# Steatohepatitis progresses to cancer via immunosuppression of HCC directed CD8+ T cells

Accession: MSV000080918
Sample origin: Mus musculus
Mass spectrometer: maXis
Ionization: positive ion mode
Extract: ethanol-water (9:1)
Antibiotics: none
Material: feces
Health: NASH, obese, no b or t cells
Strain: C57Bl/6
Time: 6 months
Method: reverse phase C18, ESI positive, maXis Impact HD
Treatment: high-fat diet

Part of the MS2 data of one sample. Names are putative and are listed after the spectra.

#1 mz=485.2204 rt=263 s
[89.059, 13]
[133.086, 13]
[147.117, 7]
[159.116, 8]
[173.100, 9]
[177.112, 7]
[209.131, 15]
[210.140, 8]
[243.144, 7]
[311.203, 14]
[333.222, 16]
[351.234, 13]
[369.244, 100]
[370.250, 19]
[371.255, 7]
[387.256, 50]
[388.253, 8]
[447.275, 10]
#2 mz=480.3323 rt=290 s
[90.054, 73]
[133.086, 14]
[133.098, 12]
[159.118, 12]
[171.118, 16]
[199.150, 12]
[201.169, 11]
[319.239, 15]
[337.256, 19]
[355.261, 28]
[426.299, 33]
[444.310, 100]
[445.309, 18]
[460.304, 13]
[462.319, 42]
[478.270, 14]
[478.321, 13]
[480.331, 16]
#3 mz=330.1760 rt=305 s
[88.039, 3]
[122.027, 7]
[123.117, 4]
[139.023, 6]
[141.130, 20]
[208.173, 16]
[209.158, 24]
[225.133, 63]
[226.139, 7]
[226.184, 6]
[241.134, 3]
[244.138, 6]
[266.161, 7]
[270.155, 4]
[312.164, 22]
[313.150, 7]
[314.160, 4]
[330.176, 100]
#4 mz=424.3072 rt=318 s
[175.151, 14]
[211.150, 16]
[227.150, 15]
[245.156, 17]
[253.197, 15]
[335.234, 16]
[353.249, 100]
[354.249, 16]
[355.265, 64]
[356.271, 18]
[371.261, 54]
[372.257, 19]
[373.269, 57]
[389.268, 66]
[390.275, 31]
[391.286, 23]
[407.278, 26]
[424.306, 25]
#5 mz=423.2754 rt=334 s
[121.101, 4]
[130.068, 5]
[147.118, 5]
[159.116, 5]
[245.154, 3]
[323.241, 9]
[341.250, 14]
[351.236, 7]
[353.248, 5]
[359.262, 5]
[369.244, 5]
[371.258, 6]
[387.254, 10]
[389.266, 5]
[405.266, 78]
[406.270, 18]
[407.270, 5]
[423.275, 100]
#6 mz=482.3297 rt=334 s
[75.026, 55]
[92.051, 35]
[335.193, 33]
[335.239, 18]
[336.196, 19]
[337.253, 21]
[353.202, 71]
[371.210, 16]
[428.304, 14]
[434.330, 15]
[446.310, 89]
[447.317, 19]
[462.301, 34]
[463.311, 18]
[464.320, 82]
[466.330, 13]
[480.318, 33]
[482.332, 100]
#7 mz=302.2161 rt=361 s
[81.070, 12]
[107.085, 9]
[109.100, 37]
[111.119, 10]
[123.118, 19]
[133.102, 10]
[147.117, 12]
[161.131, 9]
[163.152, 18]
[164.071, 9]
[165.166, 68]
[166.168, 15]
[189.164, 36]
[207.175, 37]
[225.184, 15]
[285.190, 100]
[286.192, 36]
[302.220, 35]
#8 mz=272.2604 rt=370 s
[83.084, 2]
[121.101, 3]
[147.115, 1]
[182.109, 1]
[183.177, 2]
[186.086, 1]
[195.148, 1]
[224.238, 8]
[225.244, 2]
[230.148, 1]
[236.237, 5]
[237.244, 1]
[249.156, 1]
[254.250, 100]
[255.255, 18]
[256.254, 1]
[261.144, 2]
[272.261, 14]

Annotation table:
1 (485.2204): The ion is C24H37O8S+. Class: Steroids and steroid derivatives.
Peaks:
  89.059: C4H9O2+
  133.086: C6H13O3+
  147.117: C11H15+
  159.116: C12H15+
  173.100: C9H17OS+
  177.112: C8H17O4+
  243.144: C13H23O2S+
  351.234: C21H35O2S+ (loss of C3H2O6)
  369.244: C21H37O3S+ (loss of C3O5)
  387.256: C24H35O4+ (loss of H2O4S)
2 (480.3323): C27H46NO6+; most likely C27H45NO6 as [M+H]+. No structure assigned. Class: Steroids and steroid derivatives.
Peaks:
  90.054: C3H8NO2+
  159.118: C12H15+
  171.118: C13H15+
  199.150: C15H19+
  337.256: C24H33O+ (loss of C3H13NO5)
  355.261: C24H35O2+ (loss of C3H11NO4)
  444.310: C27H42NO4+ (loss of 2 H2O)
  462.319: C27H44NO5+ (loss of H2O)
  480.331: C27H46NO6+ precursor
3 (330.1760): C16H28NO4S+; most likely C16H27NO4S as [M+H]+. No structure assigned. Class: Carboxylic acids and derivatives.
Peaks:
  88.039: C3H6NO2+
  122.027: C3H8NO2S+
  123.117: C9H15+
  139.023: C7H7OS+ (loss of C9H21NO3)
  208.173: C13H22NO+ (loss of C3H6O3S)
  225.133: C13H21OS+ (loss of C3H7NO3)
  244.138: C12H22NO2S+ (loss of C4H6O2)
  266.161: C15H24NOS+ (loss of CH2O2 + H2O)
  270.155: C14H24NO2S+ (loss of C2H4O2)
  312.164: C16H26NO3S+ (loss of H2O)
  313.150: C16H25O4S+ (loss of NH3)
  330.176: C16H28NO4S+ precursor
4 (424.3072): The ion is C24H42NO5+. Class: Steroids and steroid derivatives.
Peaks:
  175.151: C13H19+
  211.150: C16H19+
  353.249: C24H33O2+ (loss of H9NO3)
  371.261: C24H35O3+ (loss of 2 H2O + NH3)
  372.257: C23H34NO3+ (loss of CH8O2)
  389.268: C24H37O4+ (loss of H2O + NH3)
  407.278: C24H39O5+ (loss of NH3)
  424.306: C24H42NO5+ precursor
Candidates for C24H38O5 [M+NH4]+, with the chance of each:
  7-Ketodeoxycholic acid, CC(CCC(=O)O)C1CCC2C3C(=O)CC4CC(O)CCC4(C)C3CC(O)C12C 0.10
  3beta,7alpha,12alpha-Trihydroxychol-5-en-24-oic Acid, CC(CCC(=O)O)C1CCC2C3C(O)C=C4CC(O)CCC4(C)C3CC(O)C12C 0.05
  3-Dehydrocholic acid, CC(CCC(=O)O)C1CCC2C3C(O)CC4CC(=O)CCC4(C)C3CC(O)C12C 0.04
  not listed 0.81
5 (423.2754): The ion is C24H39O6+.
Peaks:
  121.101: C9H13+
  147.118: C11H15+
  159.116: C12H15+
  245.154: C16H21O2+ (loss of C8H18O4)
  341.250: C23H33O2+ (loss of CH6O4)
  351.236: C24H31O2+ (loss of H8O4)
  359.262: C23H35O3+ (loss of CH2O2 + H2O)
  369.244: C24H33O3+ (loss of 3 H2O)
  387.254: C24H35O4+ (loss of 2 H2O)
  405.266: C24H37O5+ (loss of H2O)
  423.275: C24H39O6+ precursor
6 (482.3297): C27H48NO4S+; most likely C27H47NO4S as [M+H]+. No structure assigned. Class: Steroids and steroid derivatives.
Peaks:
  75.026: C3H7S+
  92.051: C6H6N+
  337.253: C24H33O+ (loss of C3H15NO3S)
  428.304: C27H42NOS+ (loss of 3 H2O)
  446.310: C27H44NO2S+ (loss of 2 H2O)
  464.320: C27H46NO3S+ (loss of H2O)
  482.332: C27H48NO4S+ precursor
Candidates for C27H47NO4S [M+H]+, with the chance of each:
  CSCCNC(=O)CCC(C)C1CCC2C3C(O)C(O)C4CC(O)CCC4(C)C3CCC12C 0.26
  CSCCNC(=O)CCC(C)C1CCC2C3C(O)CC4CC(O)CCC4(C)C3CC(O)C12C 0.11
  CSCCNC1CCC2(C)C(C1)CC(O)C1C2CC(O)C2(C)C(C(C)CCC(=O)O)CCC12 0.07
  not listed 0.56
7 (302.2161): The ion is C16H32NO2S+.
Peaks:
  81.070: C6H9+
  107.085: C8H11+ (loss of C8H21NO2S)
  109.100: C8H13+ (loss of C8H19NO2S)
  111.119: C8H15+ (loss of C8H17NO2S)
  123.118: C9H15+ (loss of C7H17NO2S)
  133.102: C10H13+ (loss of C6H19NO2S)
  147.117: C11H15+ (loss of C5H17NO2S)
  165.166: C12H21+ (loss of C4H11NO2S)
  189.164: C14H21+ (loss of C2H11NO2S)
  207.175: C14H23O+ (loss of C2H9NOS)
  225.184: C14H25O2+ (loss of C2H7NS)
  285.190: C16H29O2S+ (loss of NH3)
  302.220: C16H32NO2S+ precursor
8 (272.2604): C16H34NO2+; most likely C16H33NO2 as [M+H]+. No structure assigned.
Peaks:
  224.238: C15H30N+ (loss of CH4O2)
  236.237: C16H30N+ (loss of 2 H2O)
  254.250: C16H32NO+ (loss of H2O)
  272.261: C16H34NO2+ precursor
